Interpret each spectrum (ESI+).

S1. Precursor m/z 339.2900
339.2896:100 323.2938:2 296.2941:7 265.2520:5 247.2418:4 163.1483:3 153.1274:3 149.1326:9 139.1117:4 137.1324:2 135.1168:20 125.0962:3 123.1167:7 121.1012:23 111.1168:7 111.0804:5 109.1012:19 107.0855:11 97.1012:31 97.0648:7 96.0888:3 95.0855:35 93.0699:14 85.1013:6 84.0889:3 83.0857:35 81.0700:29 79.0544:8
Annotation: Ion formula C21H39O3+; adduct and structure open. Confidence 1.00. Observed at 438 s.
Assigned peaks: 339.2896 = C21H39O3+ (precursor); 265.2520 = C18H33O+; 247.2418 = C18H31+; 163.1483 = C12H19+; 153.1274 = C10H17O+; 149.1326 = C11H17+; 139.1117 = C9H15O+; 137.1324 = C10H17+; 125.0962 = C8H13O+; 111.1168 = C8H15+; 111.0804 = C7H11O+; 109.1012 = C8H13+; 107.0855 = C8H11+; 97.1012 = C7H13+; 97.0648 = C6H9O+; 95.0855 = C7H11+; 93.0699 = C7H9+; 85.1013 = C6H13+; 83.0857 = C6H11+; 81.0700 = C6H9+; 79.0544 = C6H7+

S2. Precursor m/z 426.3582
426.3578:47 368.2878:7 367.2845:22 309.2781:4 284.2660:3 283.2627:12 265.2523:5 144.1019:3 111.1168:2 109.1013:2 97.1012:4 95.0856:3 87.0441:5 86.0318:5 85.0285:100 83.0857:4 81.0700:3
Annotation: [M+H]+ of CAR 18:1, C25H47NO4 (rule-based lipid annotation). Observed at 440 s.
Assigned peaks: 426.3578 = C25H48NO4+ (precursor); 367.2845 = C22H39O4+; 309.2781 = C20H37O2+; 283.2627 = C18H35O2+; 265.2523 = C18H33O+; 97.1012 = C7H13+; 87.0441 = C4H7O2+; 85.0285 = C4H5O2+

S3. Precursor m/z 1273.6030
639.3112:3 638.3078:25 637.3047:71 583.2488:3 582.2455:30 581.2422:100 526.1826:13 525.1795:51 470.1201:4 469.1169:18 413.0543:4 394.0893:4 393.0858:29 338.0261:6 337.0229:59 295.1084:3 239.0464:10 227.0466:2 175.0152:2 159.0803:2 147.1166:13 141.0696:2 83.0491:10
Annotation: Not annotated. Observed at 450 s.

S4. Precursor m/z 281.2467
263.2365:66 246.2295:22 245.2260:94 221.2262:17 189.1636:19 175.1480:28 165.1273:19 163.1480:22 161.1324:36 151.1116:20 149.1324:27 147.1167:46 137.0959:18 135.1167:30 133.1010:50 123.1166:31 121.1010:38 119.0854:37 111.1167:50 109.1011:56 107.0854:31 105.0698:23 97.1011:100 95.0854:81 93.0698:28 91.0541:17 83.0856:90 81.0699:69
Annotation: Ion formula C18H33O2+; adduct and structure open. Confidence 1.00. Observed at 451 s.
Assigned peaks: 263.2365 = C18H31O+; 245.2260 = C18H29+; 221.2262 = C16H29+; 165.1273 = C11H17O+; 163.1480 = C12H19+; 151.1116 = C10H15O+; 149.1324 = C11H17+; 147.1167 = C11H15+; 137.0959 = C9H13O+; 133.1010 = C10H13+; 119.0854 = C9H11+; 111.1167 = C8H15+; 109.1011 = C8H13+; 107.0854 = C8H11+; 105.0698 = C8H9+; 97.1011 = C7H13+; 95.0854 = C7H11+; 93.0698 = C7H9+; 91.0541 = C7H7+; 83.0856 = C6H11+; 81.0699 = C6H9+

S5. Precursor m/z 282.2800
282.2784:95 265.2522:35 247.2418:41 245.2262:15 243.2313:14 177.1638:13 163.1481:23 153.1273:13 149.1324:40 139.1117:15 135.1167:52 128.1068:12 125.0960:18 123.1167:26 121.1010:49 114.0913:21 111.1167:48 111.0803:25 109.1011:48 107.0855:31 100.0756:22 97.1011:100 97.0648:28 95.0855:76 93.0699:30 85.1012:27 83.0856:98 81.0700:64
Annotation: [M+H]+ of C18H35NO. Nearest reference: FA 18:1 amide; the fit is partial. Observed at 444 s.
Assigned peaks: 282.2784 = C18H36NO+ (precursor); 265.2522 = C18H33O+; 247.2418 = C18H31+; 153.1273 = C10H17O+; 149.1324 = C11H17+; 139.1117 = C9H15O+; 128.1068 = C7H14NO+; 125.0960 = C8H13O+; 114.0913 = C6H12NO+; 111.1167 = C8H15+; 109.1011 = C8H13+; 107.0855 = C8H11+; 100.0756 = C5H10NO+; 97.1011 = C7H13+; 95.0855 = C7H11+; 93.0699 = C7H9+; 85.1012 = C6H13+; 83.0856 = C6H11+; 81.0700 = C6H9+

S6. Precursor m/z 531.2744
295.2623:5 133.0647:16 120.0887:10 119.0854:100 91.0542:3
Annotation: Unknown. Observed at 451 s.

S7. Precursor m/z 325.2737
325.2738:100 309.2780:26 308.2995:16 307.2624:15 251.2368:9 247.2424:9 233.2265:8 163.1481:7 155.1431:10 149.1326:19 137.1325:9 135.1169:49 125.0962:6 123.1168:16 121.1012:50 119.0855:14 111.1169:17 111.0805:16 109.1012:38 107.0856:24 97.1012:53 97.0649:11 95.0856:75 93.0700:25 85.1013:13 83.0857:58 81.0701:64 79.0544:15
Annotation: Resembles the [M+H]+ spectrum of Lactobacillic acid (CCCCCCC1CC1CCCCCCCCCC(=O)O, m/z 297.2788); the precursor differs by +CO. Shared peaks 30, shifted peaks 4. Formula C20H36O3, [M+H]+. The link is tentative. Observed at 426 s.
Assigned peaks: 325.2738 = C20H37O3+ (precursor); 307.2624 = C20H35O2+; 163.1481 = C12H19+; 149.1326 = C11H17+; 137.1325 = C10H17+; 125.0962 = C8H13O+; 111.1169 = C8H15+; 111.0805 = C7H11O+; 109.1012 = C8H13+; 107.0856 = C8H11+; 97.1012 = C7H13+; 97.0649 = C6H9O+; 95.0856 = C7H11+; 93.0700 = C7H9+; 85.1013 = C6H13+; 83.0857 = C6H11+; 81.0701 = C6H9+; 79.0544 = C6H7+

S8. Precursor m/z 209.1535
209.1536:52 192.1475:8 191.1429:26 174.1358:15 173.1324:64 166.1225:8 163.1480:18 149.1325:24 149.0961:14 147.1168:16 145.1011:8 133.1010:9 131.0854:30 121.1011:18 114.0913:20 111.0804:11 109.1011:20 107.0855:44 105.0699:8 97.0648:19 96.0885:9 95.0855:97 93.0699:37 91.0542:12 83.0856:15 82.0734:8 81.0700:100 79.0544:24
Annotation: Ion formula C13H21O2+; adduct and structure open. Confidence 1.00. Observed at 460 s.
Assigned peaks: 209.1536 = C13H21O2+ (precursor); 191.1429 = C13H19O+; 173.1324 = C13H17+; 163.1480 = C12H19+; 149.1325 = C11H17+; 149.0961 = C10H13O+; 147.1168 = C11H15+; 145.1011 = C11H13+; 133.1010 = C10H13+; 131.0854 = C10H11+; 111.0804 = C7H11O+; 109.1011 = C8H13+; 107.0855 = C8H11+; 105.0699 = C8H9+; 97.0648 = C6H9O+; 95.0855 = C7H11+; 93.0699 = C7H9+; 91.0542 = C7H7+; 83.0856 = C6H11+; 81.0700 = C6H9+; 79.0544 = C6H7+

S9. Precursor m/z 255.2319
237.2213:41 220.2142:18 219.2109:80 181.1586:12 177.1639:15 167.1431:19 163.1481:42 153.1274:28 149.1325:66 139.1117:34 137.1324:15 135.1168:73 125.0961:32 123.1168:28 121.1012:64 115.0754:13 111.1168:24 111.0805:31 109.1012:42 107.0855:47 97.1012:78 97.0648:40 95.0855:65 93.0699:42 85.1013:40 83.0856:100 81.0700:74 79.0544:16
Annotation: Ion formula C16H31O2+; adduct and structure open. Confidence 1.00. Observed at 438 s.
Assigned peaks: 237.2213 = C16H29O+; 219.2109 = C16H27+; 181.1586 = C12H21O+; 177.1639 = C13H21+; 167.1431 = C11H19O+; 153.1274 = C10H17O+; 139.1117 = C9H15O+; 137.1324 = C10H17+; 125.0961 = C8H13O+; 115.0754 = C6H11O2+; 111.1168 = C8H15+; 111.0805 = C7H11O+; 109.1012 = C8H13+; 107.0855 = C8H11+; 97.1012 = C7H13+; 97.0648 = C6H9O+; 95.0855 = C7H11+; 93.0699 = C7H9+; 85.1013 = C6H13+; 83.0856 = C6H11+; 81.0700 = C6H9+; 79.0544 = C6H7+

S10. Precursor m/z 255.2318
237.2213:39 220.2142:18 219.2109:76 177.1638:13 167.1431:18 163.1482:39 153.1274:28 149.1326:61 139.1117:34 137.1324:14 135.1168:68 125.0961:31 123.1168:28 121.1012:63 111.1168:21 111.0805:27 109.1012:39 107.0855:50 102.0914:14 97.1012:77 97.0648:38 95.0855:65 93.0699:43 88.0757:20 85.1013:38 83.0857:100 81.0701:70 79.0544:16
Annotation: Ion formula C16H31O2+; adduct and structure open. Confidence 1.00. Observed at 432 s.
Assigned peaks: 237.2213 = C16H29O+; 219.2109 = C16H27+; 177.1638 = C13H21+; 167.1431 = C11H19O+; 153.1274 = C10H17O+; 139.1117 = C9H15O+; 137.1324 = C10H17+; 125.0961 = C8H13O+; 111.1168 = C8H15+; 111.0805 = C7H11O+; 109.1012 = C8H13+; 107.0855 = C8H11+; 97.1012 = C7H13+; 97.0648 = C6H9O+; 95.0855 = C7H11+; 93.0699 = C7H9+; 85.1013 = C6H13+; 83.0857 = C6H11+; 81.0701 = C6H9+; 79.0544 = C6H7+

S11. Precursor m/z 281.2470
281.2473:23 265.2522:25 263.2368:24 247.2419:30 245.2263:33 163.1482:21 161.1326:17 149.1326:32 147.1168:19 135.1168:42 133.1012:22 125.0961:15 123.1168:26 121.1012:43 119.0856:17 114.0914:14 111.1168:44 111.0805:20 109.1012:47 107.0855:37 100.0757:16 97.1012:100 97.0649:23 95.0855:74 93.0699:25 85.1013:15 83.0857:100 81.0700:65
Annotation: Ion formula C18H33O2+; adduct and structure open. Confidence 1.00. Observed at 443 s.
Assigned peaks: 281.2473 = C18H33O2+ (precursor); 263.2368 = C18H31O+; 245.2263 = C18H29+; 163.1482 = C12H19+; 149.1326 = C11H17+; 147.1168 = C11H15+; 133.1012 = C10H13+; 125.0961 = C8H13O+; 119.0856 = C9H11+; 111.1168 = C8H15+; 111.0805 = C7H11O+; 109.1012 = C8H13+; 107.0855 = C8H11+; 97.1012 = C7H13+; 97.0649 = C6H9O+; 95.0855 = C7H11+; 93.0699 = C7H9+; 85.1013 = C6H13+; 83.0857 = C6H11+; 81.0700 = C6H9+

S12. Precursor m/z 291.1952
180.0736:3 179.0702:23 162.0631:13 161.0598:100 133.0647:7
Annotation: C18H26O3, seen as [M+H]+. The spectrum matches Octinoxate, O(CC(CC)CCCC)C(=O)C=Cc1ccc(OC)cc1 (MSI level 2). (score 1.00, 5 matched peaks). Observed at 435 s.
Assigned peaks: 179.0702 = C10H11O3+; 161.0598 = C10H9O2+; 133.0647 = C9H9O+

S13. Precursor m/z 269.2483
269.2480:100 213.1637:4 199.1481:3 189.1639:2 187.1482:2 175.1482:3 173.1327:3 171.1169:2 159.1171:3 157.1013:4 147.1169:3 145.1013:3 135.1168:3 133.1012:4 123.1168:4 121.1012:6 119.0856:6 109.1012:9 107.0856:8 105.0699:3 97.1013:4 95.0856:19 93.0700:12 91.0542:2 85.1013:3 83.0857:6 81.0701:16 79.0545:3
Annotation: Ion formula C17H33O2+; adduct and structure open. Confidence 0.96. Observed at 436 s.
Assigned peaks: 269.2480 = C17H33O2+ (precursor); 189.1639 = C14H21+; 147.1169 = C11H15+; 133.1012 = C10H13+; 119.0856 = C9H11+; 109.1012 = C8H13+; 107.0856 = C8H11+; 105.0699 = C8H9+; 97.1013 = C7H13+; 95.0856 = C7H11+; 93.0700 = C7H9+; 91.0542 = C7H7+; 85.1013 = C6H13+; 83.0857 = C6H11+; 81.0701 = C6H9+; 79.0545 = C6H7+

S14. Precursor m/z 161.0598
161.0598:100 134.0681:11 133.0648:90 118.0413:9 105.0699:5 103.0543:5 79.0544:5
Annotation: Ion formula C10H9O2+; adduct and structure open. May be an in-source fragment. Confidence 0.99. Observed at 435 s.
Assigned peaks: 161.0598 = C10H9O2+ (precursor); 133.0648 = C9H9O+; 118.0413 = C8H6O+•; 105.0699 = C8H9+; 103.0543 = C8H7+; 79.0544 = C6H7+

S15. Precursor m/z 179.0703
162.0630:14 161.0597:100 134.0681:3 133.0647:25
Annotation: Ion formula C10H11O3+; adduct and structure open. May be an in-source fragment. Confidence 1.00. Observed at 435 s.
Assigned peaks: 161.0597 = C10H9O2+; 133.0647 = C9H9O+

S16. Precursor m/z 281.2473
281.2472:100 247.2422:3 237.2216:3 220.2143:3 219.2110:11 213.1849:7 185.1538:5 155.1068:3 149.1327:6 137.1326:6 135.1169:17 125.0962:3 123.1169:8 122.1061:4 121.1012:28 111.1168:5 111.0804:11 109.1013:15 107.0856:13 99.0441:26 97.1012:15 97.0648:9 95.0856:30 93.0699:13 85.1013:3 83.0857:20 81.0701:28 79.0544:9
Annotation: Ion formula C18H33O2+; adduct and structure open. Confidence 1.00. Observed at 436 s.
Assigned peaks: 281.2472 = C18H33O2+ (precursor); 237.2216 = C16H29O+; 219.2110 = C16H27+; 213.1849 = C13H25O2+; 185.1538 = C11H21O2+; 155.1068 = C9H15O2+; 149.1327 = C11H17+; 137.1326 = C10H17+; 125.0962 = C8H13O+; 111.1168 = C8H15+; 111.0804 = C7H11O+; 109.1013 = C8H13+; 107.0856 = C8H11+; 99.0441 = C5H7O2+; 97.1012 = C7H13+; 97.0648 = C6H9O+; 95.0856 = C7H11+; 93.0699 = C7H9+; 85.1013 = C6H13+; 83.0857 = C6H11+; 81.0701 = C6H9+; 79.0544 = C6H7+

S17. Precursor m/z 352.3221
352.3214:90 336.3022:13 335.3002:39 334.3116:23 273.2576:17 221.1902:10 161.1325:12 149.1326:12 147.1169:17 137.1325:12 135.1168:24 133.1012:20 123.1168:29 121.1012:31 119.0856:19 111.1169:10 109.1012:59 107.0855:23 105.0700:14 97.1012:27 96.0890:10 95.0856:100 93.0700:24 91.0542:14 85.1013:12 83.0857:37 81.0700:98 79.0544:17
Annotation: Ion formula C22H42NO2+; adduct and structure open. Confidence 1.00. Observed at 434 s.
Assigned peaks: 352.3214 = C22H42NO2+ (precursor); 334.3116 = C22H40NO+; 273.2576 = C20H33+; 221.1902 = C15H25O+; 161.1325 = C12H17+; 149.1326 = C11H17+; 147.1169 = C11H15+; 137.1325 = C10H17+; 133.1012 = C10H13+; 119.0856 = C9H11+; 111.1169 = C8H15+; 109.1012 = C8H13+; 107.0855 = C8H11+; 105.0700 = C8H9+; 97.1012 = C7H13+; 95.0856 = C7H11+; 93.0700 = C7H9+; 91.0542 = C7H7+; 85.1013 = C6H13+; 83.0857 = C6H11+; 81.0700 = C6H9+; 79.0544 = C6H7+

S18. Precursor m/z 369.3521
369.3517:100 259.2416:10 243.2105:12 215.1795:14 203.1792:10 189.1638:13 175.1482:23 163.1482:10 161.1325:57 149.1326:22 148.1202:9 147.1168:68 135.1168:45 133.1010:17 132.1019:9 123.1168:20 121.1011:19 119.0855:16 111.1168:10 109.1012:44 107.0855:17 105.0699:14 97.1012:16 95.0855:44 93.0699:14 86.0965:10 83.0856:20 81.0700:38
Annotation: Precursor ion composition C27H45+; no structure assigned. Observed at 435 s.
Assigned peaks: 369.3517 = C27H45+ (precursor); 259.2416 = C19H31+; 243.2105 = C18H27+; 215.1795 = C16H23+; 203.1792 = C15H23+; 189.1638 = C14H21+; 175.1482 = C13H19+; 163.1482 = C12H19+; 161.1325 = C12H17+; 149.1326 = C11H17+; 147.1168 = C11H15+; 133.1010 = C10H13+; 119.0855 = C9H11+; 111.1168 = C8H15+; 109.1012 = C8H13+; 107.0855 = C8H11+; 105.0699 = C8H9+; 97.1012 = C7H13+; 95.0855 = C7H11+; 93.0699 = C7H9+; 83.0856 = C6H11+; 81.0700 = C6H9+

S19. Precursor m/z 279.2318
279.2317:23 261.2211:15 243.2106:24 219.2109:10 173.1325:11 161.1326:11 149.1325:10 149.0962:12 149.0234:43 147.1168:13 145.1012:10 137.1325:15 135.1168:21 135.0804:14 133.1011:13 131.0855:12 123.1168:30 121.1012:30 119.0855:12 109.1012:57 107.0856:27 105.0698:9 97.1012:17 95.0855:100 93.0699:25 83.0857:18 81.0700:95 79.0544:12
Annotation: Ion formula C18H31O2+; adduct and structure open. Confidence 1.00. Observed at 425 s.
Assigned peaks: 279.2317 = C18H31O2+ (precursor); 261.2211 = C18H29O+; 243.2106 = C18H27+; 219.2109 = C16H27+; 161.1326 = C12H17+; 149.1325 = C11H17+; 149.0962 = C10H13O+; 147.1168 = C11H15+; 145.1012 = C11H13+; 137.1325 = C10H17+; 135.0804 = C9H11O+; 133.1011 = C10H13+; 131.0855 = C10H11+; 119.0855 = C9H11+; 109.1012 = C8H13+; 107.0856 = C8H11+; 105.0698 = C8H9+; 97.1012 = C7H13+; 95.0855 = C7H11+; 93.0699 = C7H9+; 83.0857 = C6H11+; 81.0700 = C6H9+; 79.0544 = C6H7+

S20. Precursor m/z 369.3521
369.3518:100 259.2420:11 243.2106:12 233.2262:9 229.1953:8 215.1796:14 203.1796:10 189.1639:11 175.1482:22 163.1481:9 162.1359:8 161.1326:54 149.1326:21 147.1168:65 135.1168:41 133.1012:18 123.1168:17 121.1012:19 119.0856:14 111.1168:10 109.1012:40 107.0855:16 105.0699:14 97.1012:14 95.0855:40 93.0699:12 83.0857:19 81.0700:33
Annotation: Ion formula C27H45+; adduct and structure open. Confidence 1.00. Observed at 429 s.
Assigned peaks: 369.3518 = C27H45+ (precursor); 259.2420 = C19H31+; 243.2106 = C18H27+; 233.2262 = C17H29+; 229.1953 = C17H25+; 215.1796 = C16H23+; 203.1796 = C15H23+; 189.1639 = C14H21+; 175.1482 = C13H19+; 163.1481 = C12H19+; 161.1326 = C12H17+; 149.1326 = C11H17+; 147.1168 = C11H15+; 133.1012 = C10H13+; 119.0856 = C9H11+; 111.1168 = C8H15+; 109.1012 = C8H13+; 107.0855 = C8H11+; 105.0699 = C8H9+; 97.1012 = C7H13+; 95.0855 = C7H11+; 93.0699 = C7H9+; 83.0857 = C6H11+; 81.0700 = C6H9+

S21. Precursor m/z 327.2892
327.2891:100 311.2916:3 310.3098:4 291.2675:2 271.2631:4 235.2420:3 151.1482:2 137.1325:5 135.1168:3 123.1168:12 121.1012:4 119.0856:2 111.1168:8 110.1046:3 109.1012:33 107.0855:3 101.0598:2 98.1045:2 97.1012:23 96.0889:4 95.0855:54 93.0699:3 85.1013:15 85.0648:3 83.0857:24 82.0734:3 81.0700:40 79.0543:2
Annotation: Ion formula C20H39O3+; adduct and structure open. Confidence 0.99. Observed at 443 s.
Assigned peaks: 327.2891 = C20H39O3+ (precursor); 291.2675 = C20H35O+; 271.2631 = C17H35O2+; 235.2420 = C17H31+; 137.1325 = C10H17+; 111.1168 = C8H15+; 109.1012 = C8H13+; 107.0855 = C8H11+; 97.1012 = C7H13+; 95.0855 = C7H11+; 93.0699 = C7H9+; 85.1013 = C6H13+; 85.0648 = C5H9O+; 83.0857 = C6H11+; 81.0700 = C6H9+

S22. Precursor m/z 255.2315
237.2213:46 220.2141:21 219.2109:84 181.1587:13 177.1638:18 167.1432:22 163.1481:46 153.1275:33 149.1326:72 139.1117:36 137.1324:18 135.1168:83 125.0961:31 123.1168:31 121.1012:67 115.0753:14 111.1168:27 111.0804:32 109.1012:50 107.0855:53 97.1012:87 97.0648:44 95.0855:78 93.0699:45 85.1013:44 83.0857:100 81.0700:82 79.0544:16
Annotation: Ion formula C16H31O2+; adduct and structure open. Confidence 1.00. Observed at 444 s.
Assigned peaks: 237.2213 = C16H29O+; 219.2109 = C16H27+; 181.1587 = C12H21O+; 177.1638 = C13H21+; 167.1432 = C11H19O+; 153.1275 = C10H17O+; 139.1117 = C9H15O+; 137.1324 = C10H17+; 125.0961 = C8H13O+; 115.0753 = C6H11O2+; 111.1168 = C8H15+; 111.0804 = C7H11O+; 109.1012 = C8H13+; 107.0855 = C8H11+; 97.1012 = C7H13+; 97.0648 = C6H9O+; 95.0855 = C7H11+; 93.0699 = C7H9+; 85.1013 = C6H13+; 83.0857 = C6H11+; 81.0700 = C6H9+; 79.0544 = C6H7+

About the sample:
Listed for the study as a whole: Homo sapiens, Propionibacterium acnes
Mass spectrometer: Q Exactive
Preparation in this study: Hair follicle extracts analysed by LC-MS/MS on a Q Exactive (untargeted); targeted detection on a triple quadrupole.
Data set: hair follicles propimycin detection
